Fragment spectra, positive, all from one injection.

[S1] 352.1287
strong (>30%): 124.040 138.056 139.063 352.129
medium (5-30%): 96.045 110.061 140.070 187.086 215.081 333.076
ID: Likely formula C19H17N3O4 ([M+H]+, ion C19H18N3O4+). tR 7.7 min.
Peaks:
96.045 = C5H6NO+
110.061 = C6H8NO+
124.040 = C6H6NO2+
138.056 = C7H8NO2+
139.063 = C7H9NO2+•
187.086 = C11H11N2O+
215.081 = C12H11N2O2+
352.129 = C19H18N3O4+ (precursor)

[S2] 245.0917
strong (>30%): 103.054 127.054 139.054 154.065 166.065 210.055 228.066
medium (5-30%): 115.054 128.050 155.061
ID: Likely formula C13H12N2O3 ([M+H]+, ion C13H13N2O3+). tR 7.3 min.
Structure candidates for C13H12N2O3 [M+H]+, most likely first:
Penipyridone A, NC(=O)c1c[nH]c(C(O)c2ccccc2)cc1=O, p=0.11
6-(3-aminoprop-1-enyl)-4-oxo-1H-quinoline-3-carboxylic acid, NCC=Cc1ccc2[nH]cc(C(=O)O)c(=O)c2c1, p=0.05
other, p=0.84
Peaks:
103.054 = C8H7+
115.054 = C9H7+
127.054 = C10H7+
128.050 = C9H6N+
139.054 = C11H7+
154.065 = C11H8N+
155.061 = C10H7N2+
166.065 = C12H8N+
210.055 = C13H8NO2+
228.066 = C13H10NO3+

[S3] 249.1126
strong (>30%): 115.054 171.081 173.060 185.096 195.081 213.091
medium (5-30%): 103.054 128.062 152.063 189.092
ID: Likely formula C14H16O4 ([M+H]+, ion C14H17O4+). Likely class: Benzopyrans. tR 8.2 min.
Structure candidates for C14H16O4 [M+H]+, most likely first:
8-hydroxy-3-(4-oxopentyl)-3,4-dihydroisochromen-1-one, CC(=O)CCCC1Cc2cccc(O)c2C(=O)O1, p=0.30
other, p=0.70
Peaks:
103.054 = C8H7+
115.054 = C9H7+
128.062 = C10H8+•
152.063 = C12H8+•
171.081 = C12H11O+
173.060 = C11H9O2+
185.096 = C13H13O+
189.092 = C12H13O2+
195.081 = C14H11O+
213.091 = C14H13O2+

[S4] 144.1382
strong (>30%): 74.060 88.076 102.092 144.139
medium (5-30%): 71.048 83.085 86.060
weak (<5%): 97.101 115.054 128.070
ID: Likely formula C8H17NO ([M+H]+, ion C8H18NO+). Likely class: Fatty Acyls. tR 7.3 min.
Structure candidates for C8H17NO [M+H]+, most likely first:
6-methylheptanamide, CC(C)CCCCC(N)=O, p=0.10
Octanamide, CCCCCCCC(N)=O, p=0.06
other, p=0.84
Peaks:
71.048 = C4H7O+
74.060 = C3H8NO+
83.085 = C6H11+
86.060 = C4H8NO+
88.076 = C4H10NO+
97.101 = C7H13+
102.092 = C5H12NO+
144.139 = C8H18NO+ (precursor)

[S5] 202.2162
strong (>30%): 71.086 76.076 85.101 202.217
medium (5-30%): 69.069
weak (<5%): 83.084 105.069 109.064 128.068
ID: Likely formula C12H27NO ([M+H]+, ion C12H28NO+). tR 8.6 min.
Peaks:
69.069 = C5H9+
71.086 = C5H11+
76.076 = C3H10NO+
85.101 = C6H13+
202.217 = C12H28NO+ (precursor)

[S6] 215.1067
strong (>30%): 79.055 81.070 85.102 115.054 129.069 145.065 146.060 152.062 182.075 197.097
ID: The ion is best explained as C14H15O2+. tR 7.8 min.
Peaks:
79.055 = C6H7+
81.070 = C6H9+
115.054 = C9H7+
129.069 = C10H9+
145.065 = C10H9O+
152.062 = C12H8+•

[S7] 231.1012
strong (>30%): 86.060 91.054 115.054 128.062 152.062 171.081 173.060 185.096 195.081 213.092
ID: Likely formula C14H14O3 ([M+H]+, ion C14H15O3+). tR 8.2 min.
Peaks:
91.054 = C7H7+
115.054 = C9H7+
128.062 = C10H8+•
152.062 = C12H8+•
171.081 = C12H11O+
173.060 = C11H9O2+
185.096 = C13H13O+
195.081 = C14H11O+
213.092 = C14H13O2+

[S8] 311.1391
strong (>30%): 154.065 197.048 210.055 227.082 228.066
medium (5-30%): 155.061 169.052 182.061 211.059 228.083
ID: The ion is C18H19N2O3+. tR 7.3 min.
Peaks:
154.065 = C11H8N+
155.061 = C10H7N2+
169.052 = C11H7NO+•
182.061 = C12H8NO+
197.048 = C12H7NO2+•
210.055 = C13H8NO2+
227.082 = C13H11N2O2+
228.066 = C13H10NO3+

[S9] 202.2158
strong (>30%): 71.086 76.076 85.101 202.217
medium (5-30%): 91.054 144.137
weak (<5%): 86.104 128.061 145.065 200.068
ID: Likely formula C12H27NO ([M+H]+, ion C12H28NO+). tR 7.4 min.
Peaks:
71.086 = C5H11+
76.076 = C3H10NO+
85.101 = C6H13+
144.137 = C8H18NO+
202.217 = C12H28NO+ (precursor)

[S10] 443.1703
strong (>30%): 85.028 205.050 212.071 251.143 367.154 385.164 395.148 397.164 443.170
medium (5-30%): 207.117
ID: Tentative: berkeleyacetal C (C24H26O8, [M+H]+), CC1OC2OC(=O)C3(C)CC4C5(CO5)C5=CC(=O)OC(C)(C)C5=CC(=O)C4(C)C(C1=O)C23, or a close isomer. Class: Furopyrans. tR 8.3 min.
Peaks:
207.117 = C16H15+
251.143 = C18H19O+
367.154 = C22H23O5+
385.164 = C22H25O6+
395.148 = C23H23O6+
397.164 = C23H25O6+
443.170 = C24H27O8+ (precursor)

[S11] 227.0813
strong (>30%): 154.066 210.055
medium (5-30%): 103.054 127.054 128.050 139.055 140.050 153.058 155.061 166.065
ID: The ion is C13H11N2O2+. tR 7.3 min.
Peaks:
103.054 = C8H7+
127.054 = C10H7+
128.050 = C9H6N+
139.055 = C11H7+
140.050 = C10H6N+
153.058 = C11H7N+•
154.066 = C11H8N+
155.061 = C10H7N2+
166.065 = C12H8N+
210.055 = C13H8NO2+

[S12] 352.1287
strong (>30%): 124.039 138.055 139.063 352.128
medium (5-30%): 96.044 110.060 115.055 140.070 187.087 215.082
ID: Likely formula C19H17N3O4 ([M+H]+, ion C19H18N3O4+). tR 7.7 min.
Peaks:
96.044 = C5H6NO+
110.060 = C6H8NO+
115.055 = C9H7+
124.039 = C6H6NO2+
138.055 = C7H8NO2+
139.063 = C7H9NO2+•
140.070 = C7H10NO2+
187.087 = C11H11N2O+
215.082 = C12H11N2O2+
352.128 = C19H18N3O4+ (precursor)

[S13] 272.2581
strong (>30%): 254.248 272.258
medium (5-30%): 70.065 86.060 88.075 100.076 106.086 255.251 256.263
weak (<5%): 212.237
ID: Likely formula C16H33NO2 ([M+H]+, ion C16H34NO2+). tR 8.0 min.
Structure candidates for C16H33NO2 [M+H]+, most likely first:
CCCCCCCCCCCCN1CCOC(O)C1 (in silico), p=0.11
other, p=0.89
Peaks:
70.065 = C4H8N+
86.060 = C4H8NO+
88.075 = C4H10NO+
100.076 = C5H10NO+
106.086 = C4H12NO2+
254.248 = C16H32NO+
272.258 = C16H34NO2+ (precursor)

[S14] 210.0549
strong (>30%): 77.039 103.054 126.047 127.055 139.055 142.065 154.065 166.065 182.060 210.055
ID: The ion is C13H8NO2+. tR 7.3 min.
Peaks:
126.047 = C10H6+•
127.055 = C10H7+
154.065 = C11H8N+
166.065 = C12H8N+
182.060 = C12H8NO+
210.055 = C13H8NO2+ (precursor)

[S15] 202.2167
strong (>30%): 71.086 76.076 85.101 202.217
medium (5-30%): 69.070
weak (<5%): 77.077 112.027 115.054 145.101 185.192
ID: Likely formula C12H27NO ([M+H]+, ion C12H28NO+). tR 8.6 min.
Peaks:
69.070 = C5H9+
71.086 = C5H11+
76.076 = C3H10NO+
85.101 = C6H13+
202.217 = C12H28NO+ (precursor)

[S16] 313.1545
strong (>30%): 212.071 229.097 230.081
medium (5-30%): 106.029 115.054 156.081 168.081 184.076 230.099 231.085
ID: Likely formula C18H20N2O3 ([M+H]+, ion C18H21N2O3+). Likely class: Pyridines and derivatives. tR 7.9 min.
Structure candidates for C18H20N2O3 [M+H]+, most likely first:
CC(C)CC(=O)NC(=O)c1c[nH]c(Cc2ccccc2)cc1=O (in silico), p=0.15
other, p=0.85
Peaks:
106.029 = C6H4NO+
115.054 = C9H7+
156.081 = C11H10N+
168.081 = C12H10N+
184.076 = C12H10NO+
212.071 = C13H10NO2+
229.097 = C13H13N2O2+
230.081 = C13H12NO3+

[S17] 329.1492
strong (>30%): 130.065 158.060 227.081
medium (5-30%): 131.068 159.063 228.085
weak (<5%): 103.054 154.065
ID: Likely formula C18H20N2O4 ([M+H]+, ion C18H21N2O4+). tR 7.7 min.
Structure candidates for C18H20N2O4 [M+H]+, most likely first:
Penipyridone C, CC(C)CC(=O)NC(=O)c1c[nH]c(C(O)c2ccccc2)cc1=O, p=0.06
CC(C)CC(=O)n1cc(C(N)=O)c(=O)cc1C(O)c1ccccc1, p=0.06
other, p=0.88
Peaks:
130.065 = C9H8N+
158.060 = C10H8NO+
227.081 = C13H11N2O2+

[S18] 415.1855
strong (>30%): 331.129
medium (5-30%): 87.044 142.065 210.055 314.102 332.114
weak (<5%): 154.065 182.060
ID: Likely formula C22H26N2O6 ([M+H]+, ion C22H27N2O6+). tR 8.2 min.
Structure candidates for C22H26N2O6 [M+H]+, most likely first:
Berkeleyamide C, CC(=O)OC(c1ccccc1)c1cc(=O)c(C(=O)NC(=O)CC(C)C)cn1CCO, p=0.15
CC(=O)OCCn1cc(C(N)=O)c(=O)cc1C(OC(=O)CC(C)C)c1ccccc1, p=0.14
CC(=O)OCCn1cc(C(=O)NC(=O)CC(C)C)c(=O)cc1C(O)c1ccccc1 (in silico), p=0.09
other, p=0.62
Peaks:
87.044 = C4H7O2+
142.065 = C10H8N+
182.060 = C12H8NO+
210.055 = C13H8NO2+
314.102 = C17H16NO5+
331.129 = C17H19N2O5+
332.114 = C17H18NO6+

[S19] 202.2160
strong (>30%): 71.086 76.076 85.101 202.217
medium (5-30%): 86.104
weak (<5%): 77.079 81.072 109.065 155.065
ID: Likely formula C12H27NO ([M+H]+, ion C12H28NO+). tR 8.4 min.
Peaks:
71.086 = C5H11+
76.076 = C3H10NO+
85.101 = C6H13+
202.217 = C12H28NO+ (precursor)

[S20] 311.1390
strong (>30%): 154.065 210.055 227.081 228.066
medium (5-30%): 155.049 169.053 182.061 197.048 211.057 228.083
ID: Likely formula C18H18N2O3 ([M+H]+, ion C18H19N2O3+). tR 7.3 min.
Peaks:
154.065 = C11H8N+
155.049 = C11H7O+
169.053 = C11H7NO+•
182.061 = C12H8NO+
197.048 = C12H7NO2+•
210.055 = C13H8NO2+
227.081 = C13H11N2O2+
228.066 = C13H10NO3+

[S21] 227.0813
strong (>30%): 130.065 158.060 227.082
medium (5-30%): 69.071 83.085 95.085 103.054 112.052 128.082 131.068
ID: Tentative composition C13H11N2O2+. tR 7.7 min.
Peaks:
103.054 = C8H7+
130.065 = C9H8N+
158.060 = C10H8NO+
227.082 = C13H11N2O2+ (precursor)

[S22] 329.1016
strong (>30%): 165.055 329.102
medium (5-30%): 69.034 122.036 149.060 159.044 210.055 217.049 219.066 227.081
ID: The ion is C18H17O6+. tR 8.3 min.
Peaks:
69.034 = C4H5O+
122.036 = C7H6O2+•
149.060 = C9H9O2+
159.044 = C10H7O2+
165.055 = C9H9O3+
217.049 = C12H9O4+
219.066 = C12H11O4+
329.102 = C18H17O6+ (precursor)

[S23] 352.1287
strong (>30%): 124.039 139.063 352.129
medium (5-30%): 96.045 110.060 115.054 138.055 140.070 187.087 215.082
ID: Likely formula C19H17N3O4 ([M+H]+, ion C19H18N3O4+). tR 7.7 min.
Peaks:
96.045 = C5H6NO+
110.060 = C6H8NO+
115.054 = C9H7+
124.039 = C6H6NO2+
138.055 = C7H8NO2+
139.063 = C7H9NO2+•
140.070 = C7H10NO2+
187.087 = C11H11N2O+
215.082 = C12H11N2O2+
352.129 = C19H18N3O4+ (precursor)

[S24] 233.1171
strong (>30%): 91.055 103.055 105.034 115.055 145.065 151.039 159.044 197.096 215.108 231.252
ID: The ion is C14H17O3+. tR 7.9 min.
Peaks:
91.055 = C7H7+
103.055 = C8H7+
105.034 = C7H5O+
115.055 = C9H7+
145.065 = C10H9O+
151.039 = C8H7O3+
159.044 = C10H7O2+
197.096 = C14H13O+
215.108 = C14H15O2+

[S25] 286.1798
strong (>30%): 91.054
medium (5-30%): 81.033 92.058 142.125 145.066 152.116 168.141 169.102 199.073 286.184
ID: The ion is C18H24NO2+. tR 8.3 min.
Peaks:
81.033 = C5H5O+
91.054 = C7H7+
145.066 = C10H9O+
169.102 = C13H13+

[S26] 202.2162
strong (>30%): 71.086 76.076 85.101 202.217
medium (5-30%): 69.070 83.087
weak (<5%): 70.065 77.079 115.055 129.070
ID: Likely formula C12H27NO ([M+H]+, ion C12H28NO+). tR 7.6 min.
Peaks:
69.070 = C5H9+
71.086 = C5H11+
76.076 = C3H10NO+
85.101 = C6H13+
202.217 = C12H28NO+ (precursor)

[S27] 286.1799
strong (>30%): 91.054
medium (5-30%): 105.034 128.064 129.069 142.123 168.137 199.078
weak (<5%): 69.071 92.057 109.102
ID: The ion is C18H24NO2+. tR 8.3 min.
Peaks:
69.071 = C5H9+
91.054 = C7H7+
105.034 = C7H5O+
109.102 = C8H13+
129.069 = C10H9+
142.123 = C8H16NO+

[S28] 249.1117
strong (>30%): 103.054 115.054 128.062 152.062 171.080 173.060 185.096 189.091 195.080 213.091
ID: Likely formula C14H16O4 ([M+H]+, ion C14H17O4+). Likely class: Benzopyrans. tR 8.1 min.
Structure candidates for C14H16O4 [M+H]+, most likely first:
8-hydroxy-3-(4-oxopentyl)-3,4-dihydroisochromen-1-one, CC(=O)CCCC1Cc2cccc(O)c2C(=O)O1, p=0.17
other, p=0.83
Peaks:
103.054 = C8H7+
115.054 = C9H7+
128.062 = C10H8+•
152.062 = C12H8+•
171.080 = C12H11O+
173.060 = C11H9O2+
185.096 = C13H13O+
189.091 = C12H13O2+
195.080 = C14H11O+
213.091 = C14H13O2+

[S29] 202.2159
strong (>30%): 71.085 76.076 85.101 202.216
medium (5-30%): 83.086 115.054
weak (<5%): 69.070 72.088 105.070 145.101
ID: Likely formula C12H27NO ([M+H]+, ion C12H28NO+). tR 7.6 min.
Peaks:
69.070 = C5H9+
71.085 = C5H11+
76.076 = C3H10NO+
83.086 = C6H11+
85.101 = C6H13+
202.216 = C12H28NO+ (precursor)

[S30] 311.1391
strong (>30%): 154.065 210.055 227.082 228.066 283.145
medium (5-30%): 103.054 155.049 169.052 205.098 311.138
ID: Likely formula C18H18N2O3 ([M+H]+, ion C18H19N2O3+). tR 7.4 min.
Structure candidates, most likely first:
N#CC(=CC1=Cc2ccccc2OC1)C(=O)NCC1CCCO1 as [M+H]+, p=0.16
Cc1cc(NC(=O)CC(C)C)nc2c1c(=O)oc1ccccc12 as [M+H]+, p=0.09
CC(C)CC(=O)n1cc(C(N)=O)c(=O)cc1C(O)c1ccccc1 as [M+H-H2O]+, p=0.07
Penipyridone C, CC(C)CC(=O)NC(=O)c1c[nH]c(C(O)c2ccccc2)cc1=O as [M+H-H2O]+, p=0.06
Cc1ccc2cc3cc(C(=O)NCC4CCCO4)oc3nc2c1 as [M+H]+, p=0.03
other, p=0.59
Peaks:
103.054 = C8H7+
154.065 = C11H8N+
155.049 = C11H7O+
169.052 = C11H7NO+•
205.098 = C11H13N2O2+
210.055 = C13H8NO2+
227.082 = C13H11N2O2+
228.066 = C13H10NO3+
283.145 = C17H19N2O2+
311.138 = C18H19N2O3+ (precursor)

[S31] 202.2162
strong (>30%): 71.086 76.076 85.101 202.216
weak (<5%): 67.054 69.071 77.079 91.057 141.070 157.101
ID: Likely formula C12H27NO ([M+H]+, ion C12H28NO+). tR 9.0 min.
Peaks:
67.054 = C5H7+
69.071 = C5H9+
71.086 = C5H11+
76.076 = C3H10NO+
85.101 = C6H13+
202.216 = C12H28NO+ (precursor)

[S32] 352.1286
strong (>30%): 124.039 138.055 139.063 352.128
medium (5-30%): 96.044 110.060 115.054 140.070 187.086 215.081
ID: Likely formula C19H17N3O4 ([M+H]+, ion C19H18N3O4+). tR 7.7 min.
Peaks:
96.044 = C5H6NO+
110.060 = C6H8NO+
115.054 = C9H7+
124.039 = C6H6NO2+
138.055 = C7H8NO2+
139.063 = C7H9NO2+•
187.086 = C11H11N2O+
215.081 = C12H11N2O2+
352.128 = C19H18N3O4+ (precursor)

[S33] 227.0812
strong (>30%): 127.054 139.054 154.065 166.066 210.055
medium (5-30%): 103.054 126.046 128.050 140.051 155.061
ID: Likely formula C13H10N2O2 ([M+H]+, ion C13H11N2O2+). tR 7.4 min.
Peaks:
103.054 = C8H7+
126.046 = C10H6+•
127.054 = C10H7+
128.050 = C9H6N+
139.054 = C11H7+
154.065 = C11H8N+
155.061 = C10H7N2+
166.066 = C12H8N+
210.055 = C13H8NO2+

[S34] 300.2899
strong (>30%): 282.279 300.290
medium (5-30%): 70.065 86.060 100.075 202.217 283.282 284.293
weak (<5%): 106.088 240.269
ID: The ion is C18H38NO2+. tR 8.8 min.
Peaks:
70.065 = C4H8N+
86.060 = C4H8NO+
100.075 = C5H10NO+
202.217 = C12H28NO+
282.279 = C18H36NO+
300.290 = C18H38NO2+ (precursor)

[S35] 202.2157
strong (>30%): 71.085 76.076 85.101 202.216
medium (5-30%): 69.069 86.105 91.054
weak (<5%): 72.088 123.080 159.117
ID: Likely formula C12H27NO ([M+H]+, ion C12H28NO+). tR 7.6 min.
Peaks:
69.069 = C5H9+
71.085 = C5H11+
76.076 = C3H10NO+
85.101 = C6H13+
202.216 = C12H28NO+ (precursor)

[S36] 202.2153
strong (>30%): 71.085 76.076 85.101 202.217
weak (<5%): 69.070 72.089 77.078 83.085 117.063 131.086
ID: Likely formula C12H27NO ([M+H]+, ion C12H28NO+). tR 7.6 min.
Peaks:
69.070 = C5H9+
71.085 = C5H11+
76.076 = C3H10NO+
83.085 = C6H11+
85.101 = C6H13+
202.217 = C12H28NO+ (precursor)

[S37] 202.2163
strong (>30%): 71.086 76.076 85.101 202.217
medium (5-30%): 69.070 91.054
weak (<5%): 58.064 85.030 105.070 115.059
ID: Likely formula C12H27NO ([M+H]+, ion C12H28NO+). tR 7.5 min.
Peaks:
58.064 = C3H8N+
69.070 = C5H9+
71.086 = C5H11+
76.076 = C3H10NO+
85.101 = C6H13+
202.217 = C12H28NO+ (precursor)

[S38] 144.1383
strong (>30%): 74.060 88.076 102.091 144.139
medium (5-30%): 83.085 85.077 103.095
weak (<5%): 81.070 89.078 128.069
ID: Likely formula C8H17NO ([M+H]+, ion C8H18NO+). Likely class: Fatty Acyls. tR 7.4 min.
Structure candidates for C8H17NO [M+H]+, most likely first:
6-methylheptanamide, CC(C)CCCCC(N)=O, p=0.10
Octanamide, CCCCCCCC(N)=O, p=0.06
other, p=0.84
Peaks:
74.060 = C3H8NO+
81.070 = C6H9+
83.085 = C6H11+
88.076 = C4H10NO+
102.091 = C5H12NO+
144.139 = C8H18NO+ (precursor)

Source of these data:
Sample origin: Talaromyces amestolkiae
MS platform: impact II
Preparation in this study: Fungal extracts analyzed on a Bruker Impact II QTOF mass spectrometer.
This injection: material: fungal extract
Study: Set of Amazonian fungal strains part 3
Accession: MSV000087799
